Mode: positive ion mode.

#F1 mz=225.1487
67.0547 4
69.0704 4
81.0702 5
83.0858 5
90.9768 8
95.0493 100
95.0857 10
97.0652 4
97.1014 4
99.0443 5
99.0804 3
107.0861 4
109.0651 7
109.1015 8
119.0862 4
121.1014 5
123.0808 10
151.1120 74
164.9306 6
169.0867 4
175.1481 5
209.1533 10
Ion C13H21O3+, likely [M+H]+ of C13H20O3; structure open. Eluted at 4.4 min.
Structure candidates for C13H20O3 [M+H]+, most likely first: methyl 2-(4-oxo-5-pentylcyclopent-2-en-1-yl)acetate, CCCCCC1C(=O)C=CC1CC(=O)OC: 0.34 | something else: 0.66
Assigned peaks: m/z 151.1120 C10H15O+ (loss of C3H6O2) | m/z 123.0808 C8H11O+ | m/z 121.1014 C9H13+ | m/z 119.0862 C9H11+ | m/z 109.1015 C8H13+ | m/z 109.0651 C7H9O+ | m/z 99.0443 C5H7O2+ | m/z 97.0652 C6H9O+ | m/z 95.0857 C7H11+ | m/z 95.0493 C6H7O+ | m/z 83.0858 C6H11+ | m/z 81.0702 C6H9+ | m/z 69.0704 C5H9+ | m/z 67.0547 C5H7+

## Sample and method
Species: Homo sapiens
MS platform: Q Exactive
Sample metadata: treatment: no bleaching (control); method: C18 LC-MS/MS positive mode DDA, Q Exactive; material: tooth crown (enamel and dentin)
Study: phase 3 300 human teeth samples
